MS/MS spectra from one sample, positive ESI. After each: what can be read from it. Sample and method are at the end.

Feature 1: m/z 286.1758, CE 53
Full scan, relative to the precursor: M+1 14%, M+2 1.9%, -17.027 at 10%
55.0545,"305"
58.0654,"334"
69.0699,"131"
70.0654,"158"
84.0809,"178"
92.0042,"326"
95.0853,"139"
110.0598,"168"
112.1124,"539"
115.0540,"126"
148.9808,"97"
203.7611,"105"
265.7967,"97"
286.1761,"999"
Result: Composition C13H24N3O4+; not identified further. Another ion of the same compound would help confirm this. Confidence 0.94. Eluted at 119 s.
Annotated peaks: m/z 55.0545 C4H7+; m/z 58.0654 C3H8N+; m/z 69.0699 C5H9+; m/z 70.0654 C4H8N+; m/z 84.0809 C5H10N+; m/z 95.0853 C7H11+; m/z 110.0598 C6H8NO+; m/z 112.1124 C7H14N+; m/z 115.0540 C9H7+; m/z 286.1761 precursor

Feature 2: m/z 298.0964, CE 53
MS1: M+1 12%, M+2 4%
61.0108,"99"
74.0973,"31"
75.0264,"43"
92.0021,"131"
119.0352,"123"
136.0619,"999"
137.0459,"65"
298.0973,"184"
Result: Neutral formula C11H15N5O3S ([M+H]+); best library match 5'-methylthioadenosine, SMILES CSCC1OC(n2cnc3c(N)ncnc32)C(O)C1O. Compound class: Nucleosides, nucleotides, and analogues > 5-deoxyribonucleosides. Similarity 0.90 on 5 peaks. Eluted at 125 s.
Annotated peaks: m/z 61.0108 C2H5S+; m/z 75.0264 C3H7S+; m/z 119.0352 C5H3N4+; m/z 136.0619 C5H6N5+ protonated adenine; m/z 137.0459 C5H5N4O+; m/z 298.0973 precursor

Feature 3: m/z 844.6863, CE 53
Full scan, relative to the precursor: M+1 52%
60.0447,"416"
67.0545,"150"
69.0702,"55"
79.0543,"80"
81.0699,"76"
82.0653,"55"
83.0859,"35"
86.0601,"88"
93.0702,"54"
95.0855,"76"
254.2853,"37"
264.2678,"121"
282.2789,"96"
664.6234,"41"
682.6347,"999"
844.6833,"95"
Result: Composition C48H94NO10+; not identified further. Confidence 0.90. Eluted at 122 s.
Annotated peaks: m/z 60.0447 C2H6NO+; m/z 67.0545 C5H7+; m/z 69.0702 C5H9+; m/z 79.0543 C6H7+; m/z 81.0699 C6H9+; m/z 82.0653 C5H8N+; m/z 86.0601 C4H8NO+; m/z 93.0702 C7H9+; m/z 95.0855 C7H11+; m/z 282.2789 C18H36NO+; m/z 664.6234 C42H82NO4+; m/z 682.6347 C42H84NO5+; m/z 844.6833 precursor

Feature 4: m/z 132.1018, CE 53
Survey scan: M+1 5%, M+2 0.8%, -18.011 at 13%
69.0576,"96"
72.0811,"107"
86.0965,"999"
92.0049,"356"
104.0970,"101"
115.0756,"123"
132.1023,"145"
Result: Ion C6H14NO2+, likely [M+H]+ of C6H13NO2; structure open. Class: Carboxylic acids and derivatives. Confidence 0.95. Eluted at 142 s.
Annotated peaks: m/z 72.0811 C4H10N+; m/z 86.0965 C5H12N+; m/z 115.0756 C6H11O2+; m/z 132.1023 precursor
Ranked candidates for C6H13NO2 [M+H]+: Leucine, CC(C)CC(N)C(=O)O, p=0.18; Isoleucine, CCC(C)C(N)C(=O)O, p=0.05; something else, p=0.77

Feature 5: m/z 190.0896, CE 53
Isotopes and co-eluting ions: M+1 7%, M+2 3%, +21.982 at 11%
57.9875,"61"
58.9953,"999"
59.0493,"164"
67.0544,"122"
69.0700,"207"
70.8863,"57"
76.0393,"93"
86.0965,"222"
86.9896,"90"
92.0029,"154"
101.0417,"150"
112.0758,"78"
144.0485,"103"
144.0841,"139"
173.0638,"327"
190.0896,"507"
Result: Ion C8H16NO2S+, likely [M+H]+ of C8H15NO2S; structure open. Class: Carboxylic acids and derivatives. Confidence 0.94. Eluted at 116 s.
Annotated peaks: m/z 58.9953 C2H3S+; m/z 59.0493 C3H7O+; m/z 67.0544 C5H7+; m/z 69.0700 C5H9+; m/z 76.0393 C2H6NO2+; m/z 86.0965 C5H12N+; m/z 86.9896 C3H3OS+; m/z 101.0417 C5H9S+; m/z 112.0758 C6H10NO+; m/z 144.0485 C6H10NOS+; m/z 144.0841 C7H14NS+; m/z 173.0638 C8H13O2S+; m/z 190.0896 precursor
Ranked candidates for C8H15NO2S [M+H]+: 2-(2-methylpropyl)-1,3-thiazolidine-4-carboxylic acid, CC(C)CC1NC(C(=O)O)CS1, p=0.35; 2-butyl-1,3-thiazolidine-4-carboxylic acid, CCCCC1NC(C(=O)O)CS1, p=0.17; 2-butan-2-yl-1,3-thiazolidine-4-carboxylic acid, CCC(C)C1NC(C(=O)O)CS1, p=0.03; something else, p=0.45

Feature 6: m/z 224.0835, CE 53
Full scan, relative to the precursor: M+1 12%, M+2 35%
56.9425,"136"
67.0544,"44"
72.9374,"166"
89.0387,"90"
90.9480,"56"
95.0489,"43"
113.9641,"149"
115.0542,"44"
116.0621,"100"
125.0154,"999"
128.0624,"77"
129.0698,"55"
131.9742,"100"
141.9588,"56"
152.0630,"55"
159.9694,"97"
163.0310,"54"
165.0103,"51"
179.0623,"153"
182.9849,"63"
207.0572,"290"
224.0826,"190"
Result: Composition C12H15ClNO+; not identified further. Confidence 1.00. Eluted at 152 s.
Annotated peaks: m/z 67.0544 C5H7+; m/z 89.0387 C7H5+; m/z 95.0489 C6H7O+; m/z 115.0542 C9H7+; m/z 125.0154 C7H6Cl+; m/z 129.0698 C10H9+; m/z 163.0310 C10H8Cl+; m/z 165.0103 C9H6ClO+; m/z 179.0623 C11H12Cl+; m/z 207.0572 C12H12ClO+; m/z 224.0826 precursor

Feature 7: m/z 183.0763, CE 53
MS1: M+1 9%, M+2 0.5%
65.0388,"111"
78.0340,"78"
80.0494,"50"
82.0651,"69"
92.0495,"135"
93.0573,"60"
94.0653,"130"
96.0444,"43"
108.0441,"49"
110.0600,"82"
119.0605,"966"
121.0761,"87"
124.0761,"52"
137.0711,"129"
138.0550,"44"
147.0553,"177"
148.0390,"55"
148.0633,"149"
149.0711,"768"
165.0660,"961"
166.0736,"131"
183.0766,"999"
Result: Ion C8H11N2O3+, likely [M+H]+ of C8H10N2O3; structure open. Confidence 0.97. Eluted at 122 s.
Annotated peaks: m/z 65.0388 C5H5+; m/z 78.0340 C5H4N+; m/z 80.0494 C5H6N+; m/z 82.0651 C5H8N+; m/z 92.0495 C6H6N+; m/z 94.0653 C6H8N+; m/z 96.0444 C5H6NO+; m/z 108.0441 C6H6NO+; m/z 110.0600 C6H8NO+; m/z 119.0605 C7H7N2+; m/z 121.0761 C7H9N2+; m/z 124.0761 C7H10NO+; m/z 137.0711 C7H9N2O+; m/z 138.0550 C7H8NO2+; m/z 147.0553 C8H7N2O+; m/z 148.0390 C8H6NO2+; m/z 148.0633 C8H8N2O+•; m/z 165.0660 C8H9N2O2+; m/z 166.0736 C8H10N2O2+•; m/z 183.0766 precursor
Ranked candidates for C8H10N2O3 [M+H]+: Cc1ncc(CO)c(C=NO)c1O, p=0.39; Cc1c(CO)cnc(C=NO)c1O, p=0.08; something else, p=0.53

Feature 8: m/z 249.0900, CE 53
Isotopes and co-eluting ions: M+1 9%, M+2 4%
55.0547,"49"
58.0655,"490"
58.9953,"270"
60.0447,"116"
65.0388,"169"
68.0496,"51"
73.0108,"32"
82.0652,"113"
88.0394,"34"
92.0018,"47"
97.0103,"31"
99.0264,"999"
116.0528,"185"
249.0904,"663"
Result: Composition C9H17N2O4S+; not identified further. Class: Carboxylic acids and derivatives. Confidence 0.98. Eluted at 125 s.
Annotated peaks: m/z 55.0547 C4H7+; m/z 58.0655 C3H8N+; m/z 58.9953 C2H3S+; m/z 60.0447 C2H6NO+; m/z 65.0388 C5H5+; m/z 68.0496 C4H6N+; m/z 82.0652 C5H8N+; m/z 99.0264 C5H7S+; m/z 116.0528 C5H10NS+; m/z 249.0904 precursor

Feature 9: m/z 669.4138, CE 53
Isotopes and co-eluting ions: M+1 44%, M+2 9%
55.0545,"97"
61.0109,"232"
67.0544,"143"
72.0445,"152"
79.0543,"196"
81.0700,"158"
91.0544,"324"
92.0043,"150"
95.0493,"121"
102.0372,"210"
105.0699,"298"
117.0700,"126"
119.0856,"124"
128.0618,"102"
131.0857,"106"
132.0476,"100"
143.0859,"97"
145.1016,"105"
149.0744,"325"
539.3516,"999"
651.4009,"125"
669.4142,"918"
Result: Ion C35H61N2O8S+, likely [M+H]+ of C35H60N2O8S; structure open. Confidence 0.92. Eluted at 126 s.
Annotated peaks: m/z 55.0545 C4H7+; m/z 61.0109 C2H5S+; m/z 67.0544 C5H7+; m/z 72.0445 C3H6NO+; m/z 79.0543 C6H7+; m/z 81.0700 C6H9+; m/z 91.0544 C7H7+; m/z 95.0493 C6H7O+; m/z 102.0372 C4H8NS+; m/z 105.0699 C8H9+; m/z 117.0700 C9H9+; m/z 119.0856 C9H11+; m/z 128.0618 C10H8+•; m/z 131.0857 C10H11+; m/z 132.0476 C5H10NOS+; m/z 143.0859 C11H11+; m/z 145.1016 C11H13+; m/z 149.0744 C5H13N2OS+; m/z 539.3516 C29H51N2O5S+; m/z 669.4142 precursor
Ranked candidates for C35H60N2O8S [M+H]+: CC(CCC(=O)SCCNC(=O)CCNC(=O)C(O)C(C)(C)CO)C1CCC2C3C(O)CC4CC(O)CCC4(C)C3CC(O)C12C (in silico), p=0.17; something else, p=0.83

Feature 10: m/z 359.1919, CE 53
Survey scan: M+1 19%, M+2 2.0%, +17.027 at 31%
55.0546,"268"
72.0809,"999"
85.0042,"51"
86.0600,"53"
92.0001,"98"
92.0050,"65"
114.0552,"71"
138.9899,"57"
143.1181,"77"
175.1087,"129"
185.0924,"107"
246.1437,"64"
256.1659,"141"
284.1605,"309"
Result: Ion C15H27N4O6+, likely [M+H]+ of C15H26N4O6; structure open. Class: Polypeptides. Confidence 0.97. Eluted at 148 s.
Annotated peaks: m/z 55.0546 C4H7+; m/z 72.0809 C4H10N+; m/z 85.0042 C2HN2O2+; m/z 86.0600 C4H8NO+; m/z 114.0552 C5H8NO2+; m/z 143.1181 C7H15N2O+; m/z 175.1087 C7H15N2O3+; m/z 185.0924 C8H13N2O3+; m/z 256.1659 C12H22N3O3+; m/z 284.1605 C13H22N3O4+
Ranked candidates for C15H26N4O6 [M+H]+: CC(=O)NC(C)C(=O)NC(C)C(=O)NC(C(=O)NCC(=O)O)C(C)C (in silico), p=0.20; something else, p=0.80

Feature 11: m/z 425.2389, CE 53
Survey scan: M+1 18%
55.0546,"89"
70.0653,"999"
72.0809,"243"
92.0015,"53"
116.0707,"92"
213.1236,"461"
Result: Ion C20H33N4O6+, likely [M+H]+ of C20H32N4O6; structure open. Class: Polypeptides. Confidence 0.96. Eluted at 122 s.
Annotated peaks: m/z 55.0546 C4H7+; m/z 70.0653 C4H8N+; m/z 72.0809 C4H10N+; m/z 116.0707 C5H10NO2+; m/z 213.1236 C10H17N2O3+
Ranked candidates for C20H32N4O6 [M+H]+: CC(=O)NC(C)C(=O)NC(C(=O)N1CCCC1C(=O)N1CCCC1C(=O)O)C(C)C (in silico), p=0.17; something else, p=0.83

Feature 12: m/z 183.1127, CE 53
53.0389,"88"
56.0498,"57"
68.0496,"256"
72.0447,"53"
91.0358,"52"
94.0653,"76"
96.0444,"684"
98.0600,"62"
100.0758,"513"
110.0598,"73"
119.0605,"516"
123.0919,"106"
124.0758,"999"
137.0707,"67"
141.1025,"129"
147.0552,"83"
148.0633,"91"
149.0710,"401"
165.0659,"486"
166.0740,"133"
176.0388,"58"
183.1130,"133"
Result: Composition C9H15N2O2+; not identified further. Confidence 0.99. Eluted at 129 s.
Annotated peaks: m/z 53.0389 C4H5+; m/z 56.0498 C3H6N+; m/z 68.0496 C4H6N+; m/z 72.0447 C3H6NO+; m/z 94.0653 C6H8N+; m/z 96.0444 C5H6NO+; m/z 98.0600 C5H8NO+; m/z 100.0758 C5H10NO+; m/z 110.0598 C6H8NO+; m/z 119.0605 C7H7N2+; m/z 123.0919 C7H11N2+; m/z 124.0758 C7H10NO+; m/z 137.0707 C7H9N2O+; m/z 141.1025 C7H13N2O+; m/z 149.0710 C8H9N2O+; m/z 183.1130 precursor
Ranked candidates for C9H14N2O2 [M+H]+: CC(=O)NCCCN1CC=CC1=O (in silico), p=0.08; CC#CC(=O)NCCCNC(C)=O (in silico), p=0.03; something else, p=0.89

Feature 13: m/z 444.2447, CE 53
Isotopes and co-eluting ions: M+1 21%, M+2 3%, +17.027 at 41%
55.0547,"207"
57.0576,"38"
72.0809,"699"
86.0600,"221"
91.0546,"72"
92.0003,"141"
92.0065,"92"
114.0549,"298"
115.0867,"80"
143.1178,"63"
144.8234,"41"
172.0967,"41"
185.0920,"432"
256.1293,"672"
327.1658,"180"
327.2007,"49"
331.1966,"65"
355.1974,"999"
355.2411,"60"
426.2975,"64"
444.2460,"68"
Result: Ion C19H34N5O7+, likely [M+H]+ of C19H33N5O7; structure open. Class: Carboxylic acids and derivatives. Confidence 0.97. Eluted at 125 s.
Annotated peaks: m/z 55.0547 C4H7+; m/z 72.0809 C4H10N+; m/z 86.0600 C4H8NO+; m/z 91.0546 C7H7+; m/z 92.0003 C4N2O+•; m/z 114.0549 C5H8NO2+; m/z 115.0867 C5H11N2O+; m/z 143.1178 C7H15N2O+; m/z 172.0967 C8H14NO3+; m/z 185.0920 C8H13N2O3+; m/z 256.1293 C11H18N3O4+; m/z 327.1658 C14H23N4O5+; m/z 355.1974 C16H27N4O5+; m/z 444.2460 precursor
Ranked candidates for C19H33N5O7 [M+H]+: CC(=O)NC(C)C(=O)NC(C)C(=O)NC(C)C(=O)NC(C(=O)NC(C)C(=O)O)C(C)C (in silico), p=0.13; something else, p=0.87

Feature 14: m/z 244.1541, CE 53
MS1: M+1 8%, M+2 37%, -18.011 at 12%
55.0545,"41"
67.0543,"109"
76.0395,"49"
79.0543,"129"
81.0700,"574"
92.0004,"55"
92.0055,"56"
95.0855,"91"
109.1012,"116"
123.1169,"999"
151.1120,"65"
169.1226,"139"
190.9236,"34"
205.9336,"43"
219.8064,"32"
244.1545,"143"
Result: Composition C12H22NO4+; not identified further. Class: Carboxylic acids and derivatives. Confidence 0.99. Eluted at 113 s.
Annotated peaks: m/z 55.0545 C4H7+; m/z 67.0543 C5H7+; m/z 76.0395 C2H6NO2+; m/z 79.0543 C6H7+; m/z 81.0700 C6H9+; m/z 95.0855 C7H11+; m/z 109.1012 C8H13+; m/z 123.1169 C9H15+; m/z 151.1120 C10H15O+; m/z 169.1226 C10H17O2+; m/z 244.1545 precursor

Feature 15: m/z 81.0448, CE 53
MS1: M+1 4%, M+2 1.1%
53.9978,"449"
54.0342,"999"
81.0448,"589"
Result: Composition C4H5N2+; not identified further. Confidence 0.96. Eluted at 115 s.
Annotated peaks: m/z 54.0342 C3H4N+; m/z 81.0448 precursor
Ranked candidates for C4H4N2 [M+H]+: Pyrimidine, c1cncnc1, p=0.14; Pyrazine, c1cnccn1, p=0.07; Pyridazine, c1ccnnc1, p=0.03; something else, p=0.76

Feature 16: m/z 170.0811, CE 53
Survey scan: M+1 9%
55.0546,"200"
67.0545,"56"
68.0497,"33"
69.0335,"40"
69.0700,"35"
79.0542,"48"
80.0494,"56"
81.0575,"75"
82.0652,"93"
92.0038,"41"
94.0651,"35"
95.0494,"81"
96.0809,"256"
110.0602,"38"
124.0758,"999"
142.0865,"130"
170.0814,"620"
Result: Composition C8H12NO3+; not identified further. Confidence 1.00. Eluted at 155 s.
Annotated peaks: m/z 55.0546 C4H7+; m/z 67.0545 C5H7+; m/z 69.0335 C4H5O+; m/z 79.0542 C6H7+; m/z 80.0494 C5H6N+; m/z 82.0652 C5H8N+; m/z 95.0494 C6H7O+; m/z 96.0809 C6H10N+; m/z 124.0758 C7H10NO+; m/z 142.0865 C7H12NO2+; m/z 170.0814 precursor

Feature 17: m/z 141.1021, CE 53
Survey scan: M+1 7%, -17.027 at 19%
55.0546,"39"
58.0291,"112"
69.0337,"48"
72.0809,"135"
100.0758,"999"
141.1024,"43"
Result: Composition C7H13N2O+; not identified further. Confidence 0.99. Eluted at 139 s.
Annotated peaks: m/z 58.0291 C2H4NO+; m/z 69.0337 C4H5O+; m/z 72.0809 C4H10N+; m/z 100.0758 C5H10NO+; m/z 141.1024 precursor

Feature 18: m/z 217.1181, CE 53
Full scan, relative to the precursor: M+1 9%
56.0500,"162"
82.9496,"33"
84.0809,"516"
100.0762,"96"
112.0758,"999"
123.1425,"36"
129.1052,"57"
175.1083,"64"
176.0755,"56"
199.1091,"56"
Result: Ion C9H17N2O4+, likely [M+H]+ of C9H16N2O4; structure open. Class: Carboxylic acids and derivatives. Confidence 0.98. Eluted at 139 s.
Annotated peaks: m/z 56.0500 C3H6N+; m/z 84.0809 C5H10N+; m/z 100.0762 C5H10NO+; m/z 112.0758 C6H10NO+; m/z 175.1083 C7H15N2O3+
Ranked candidates for C9H16N2O4 [M+H]+: 2-acetamido-6-formamidohexanoic acid, CC(=O)NC(CCCCNC=O)C(=O)O (in silico), p=0.15; 2,5-Bis(acetylamino)pentanoic acid, CC(=O)NCCCC(NC(C)=O)C(=O)O, p=0.03; 6-acetamido-2-formamidohexanoic acid, CC(=O)NCCCCC(NC=O)C(=O)O, p=0.03; something else, p=0.79

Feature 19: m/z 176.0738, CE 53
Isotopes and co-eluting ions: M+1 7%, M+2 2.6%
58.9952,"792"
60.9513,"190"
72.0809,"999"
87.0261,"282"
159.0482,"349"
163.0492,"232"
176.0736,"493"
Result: Ion C7H14NO2S+, likely [M+H]+ of C7H13NO2S; structure open. Confidence 0.94. Eluted at 135 s.
Annotated peaks: m/z 58.9952 C2H3S+; m/z 72.0809 C4H10N+; m/z 87.0261 C4H7S+; m/z 159.0482 C7H11O2S+; m/z 176.0736 precursor
Ranked candidates for C7H13NO2S [M+H]+: 2-propyl-1,3-thiazolidine-4-carboxylic acid, CCCC1NC(C(=O)O)CS1, p=0.09; 2-propan-2-yl-1,3-thiazolidine-4-carboxylic acid, CC(C)C1NC(C(=O)O)CS1, p=0.07; something else, p=0.84

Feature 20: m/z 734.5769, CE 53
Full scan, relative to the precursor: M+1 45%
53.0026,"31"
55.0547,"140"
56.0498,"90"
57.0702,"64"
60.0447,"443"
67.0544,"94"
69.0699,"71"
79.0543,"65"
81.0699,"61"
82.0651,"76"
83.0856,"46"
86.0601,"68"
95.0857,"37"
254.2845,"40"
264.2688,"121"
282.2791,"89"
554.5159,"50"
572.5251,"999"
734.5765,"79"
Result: Composition C40H80NO10+; not identified further. Confidence 0.92. Eluted at 132 s.
Annotated peaks: m/z 55.0547 C4H7+; m/z 56.0498 C3H6N+; m/z 57.0702 C4H9+; m/z 60.0447 C2H6NO+; m/z 67.0544 C5H7+; m/z 69.0699 C5H9+; m/z 79.0543 C6H7+; m/z 81.0699 C6H9+; m/z 82.0651 C5H8N+; m/z 83.0856 C6H11+; m/z 86.0601 C4H8NO+; m/z 254.2845 C17H36N+; m/z 264.2688 C18H34N+; m/z 282.2791 C18H36NO+; m/z 554.5159 C34H68NO4+; m/z 572.5251 C34H70NO5+; m/z 734.5765 precursor

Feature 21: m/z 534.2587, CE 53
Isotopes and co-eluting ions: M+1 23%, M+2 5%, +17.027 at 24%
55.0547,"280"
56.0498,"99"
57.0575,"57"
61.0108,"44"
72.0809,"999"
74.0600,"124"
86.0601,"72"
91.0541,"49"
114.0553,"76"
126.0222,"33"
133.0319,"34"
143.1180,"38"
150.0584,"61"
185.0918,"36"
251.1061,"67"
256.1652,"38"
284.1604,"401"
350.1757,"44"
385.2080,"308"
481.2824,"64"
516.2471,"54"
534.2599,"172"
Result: Ion C22H40N5O8S+, likely [M+H]+ of C22H39N5O8S; structure open. Confidence 0.95. Eluted at 126 s.
Annotated peaks: m/z 55.0547 C4H7+; m/z 56.0498 C3H6N+; m/z 61.0108 C2H5S+; m/z 72.0809 C4H10N+; m/z 74.0600 C3H8NO+; m/z 86.0601 C4H8NO+; m/z 91.0541 C7H7+; m/z 114.0553 C5H8NO2+; m/z 150.0584 C5H12NO2S+; m/z 284.1604 C13H22N3O4+; m/z 385.2080 C17H29N4O6+; m/z 534.2599 precursor

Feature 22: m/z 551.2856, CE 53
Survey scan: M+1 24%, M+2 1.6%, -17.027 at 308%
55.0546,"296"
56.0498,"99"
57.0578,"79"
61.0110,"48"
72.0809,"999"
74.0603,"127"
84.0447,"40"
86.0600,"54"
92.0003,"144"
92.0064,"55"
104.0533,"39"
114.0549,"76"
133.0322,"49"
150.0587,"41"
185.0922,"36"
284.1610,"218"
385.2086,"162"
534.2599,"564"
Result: Ion C22H43N6O8S+, likely [M+NH4]+ of C22H39N5O8S; structure open. Class: Carboxylic acids and derivatives. Confidence 0.97. Eluted at 129 s.
Annotated peaks: m/z 55.0546 C4H7+; m/z 56.0498 C3H6N+; m/z 61.0110 C2H5S+; m/z 72.0809 C4H10N+; m/z 74.0603 C3H8NO+; m/z 86.0600 C4H8NO+; m/z 92.0003 C4N2O+•; m/z 114.0549 C5H8NO2+; m/z 133.0322 C5H9O2S+; m/z 150.0587 C5H12NO2S+; m/z 284.1610 C13H22N3O4+; m/z 385.2086 C17H29N4O6+; m/z 534.2599 C22H40N5O8S+
Ranked candidates for C22H39N5O8S [M+NH4]+: CSCCC(NC(=O)C(NC(=O)C(NC(=O)C(C)NC(=O)C(C)NC(C)=O)C(C)C)C(C)O)C(=O)O (in silico), p=0.12; something else, p=0.88

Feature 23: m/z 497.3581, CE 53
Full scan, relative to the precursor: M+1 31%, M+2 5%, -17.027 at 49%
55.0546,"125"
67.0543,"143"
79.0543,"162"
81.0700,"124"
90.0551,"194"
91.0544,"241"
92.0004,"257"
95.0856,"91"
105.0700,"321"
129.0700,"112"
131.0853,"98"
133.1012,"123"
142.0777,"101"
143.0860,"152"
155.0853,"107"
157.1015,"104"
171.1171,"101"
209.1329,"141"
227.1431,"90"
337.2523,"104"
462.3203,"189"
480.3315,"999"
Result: Ion C27H49N2O6+, likely [M+NH4]+ of C27H45NO6; structure open. Class: Steroids and steroid derivatives. Confidence 0.95. Eluted at 125 s.
Annotated peaks: m/z 55.0546 C4H7+; m/z 67.0543 C5H7+; m/z 79.0543 C6H7+; m/z 81.0700 C6H9+; m/z 90.0551 C3H8NO2+; m/z 91.0544 C7H7+; m/z 92.0004 C4N2O+•; m/z 95.0856 C7H11+; m/z 105.0700 C8H9+; m/z 129.0700 C10H9+; m/z 131.0853 C10H11+; m/z 133.1012 C10H13+; m/z 142.0777 C11H10+•; m/z 143.0860 C11H11+; m/z 155.0853 C12H11+; m/z 157.1015 C12H13+; m/z 171.1171 C13H15+; m/z 209.1329 C16H17+; m/z 227.1431 C16H19O+; m/z 337.2523 C24H33O+; m/z 480.3315 C27H46NO6+

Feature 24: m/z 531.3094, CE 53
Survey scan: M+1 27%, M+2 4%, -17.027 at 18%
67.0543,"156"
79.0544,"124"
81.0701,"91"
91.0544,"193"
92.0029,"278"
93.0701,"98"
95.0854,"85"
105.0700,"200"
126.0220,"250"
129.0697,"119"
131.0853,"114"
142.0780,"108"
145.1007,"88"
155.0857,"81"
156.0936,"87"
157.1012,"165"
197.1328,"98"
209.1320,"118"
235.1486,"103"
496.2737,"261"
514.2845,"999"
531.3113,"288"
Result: Level 4: C26H43NO7S | [M+NH4]+. Eluted at 132 s.
Annotated peaks: m/z 67.0543 C5H7+; m/z 79.0544 C6H7+; m/z 81.0701 C6H9+; m/z 91.0544 C7H7+; m/z 93.0701 C7H9+; m/z 95.0854 C7H11+; m/z 105.0700 C8H9+; m/z 126.0220 C2H8NO3S+; m/z 129.0697 C10H9+; m/z 131.0853 C10H11+; m/z 142.0780 C11H10+•; m/z 145.1007 C11H13+; m/z 155.0857 C12H11+; m/z 157.1012 C12H13+; m/z 197.1328 C15H17+; m/z 496.2737 C26H42NO6S+; m/z 514.2845 C26H44NO7S+; m/z 531.3113 precursor

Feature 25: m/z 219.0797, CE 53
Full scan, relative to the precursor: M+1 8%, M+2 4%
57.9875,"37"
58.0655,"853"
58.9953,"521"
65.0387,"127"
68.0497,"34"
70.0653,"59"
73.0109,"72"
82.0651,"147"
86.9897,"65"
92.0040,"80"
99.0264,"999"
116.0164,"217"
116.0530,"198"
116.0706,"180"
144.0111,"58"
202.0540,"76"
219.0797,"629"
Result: Ion C8H15N2O3S+, likely [M+H]+ of C8H14N2O3S; structure open. Class: Carboxylic acids and derivatives. Confidence 1.00. Eluted at 116 s.
Annotated peaks: m/z 58.0655 C3H8N+; m/z 58.9953 C2H3S+; m/z 65.0387 C5H5+; m/z 70.0653 C4H8N+; m/z 73.0109 C3H5S+; m/z 82.0651 C5H8N+; m/z 86.9897 C3H3OS+; m/z 99.0264 C5H7S+; m/z 116.0164 C4H6NOS+; m/z 116.0530 C5H10NS+; m/z 116.0706 C5H10NO2+; m/z 144.0111 C5H6NO2S+; m/z 202.0540 C8H12NO3S+; m/z 219.0797 precursor
Ranked candidates for C8H14N2O3S [M+H]+: CC1(C)NC(C(=O)NCC(=O)O)CS1 (in silico), p=0.18; CCC1NC(C(=O)NCC(=O)O)CS1 (in silico), p=0.04; something else, p=0.78

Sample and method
MS platform: Thermo Q Exactive Orbitrap
This injection: run type: pooled QC; material: Duodenum; sample source: Quality Control; treatment group: Quality Control; chromatography: HILIC; Merck SeQuant ZIC-HILIC (150 x 2.1 mm, 5 µm)
Project: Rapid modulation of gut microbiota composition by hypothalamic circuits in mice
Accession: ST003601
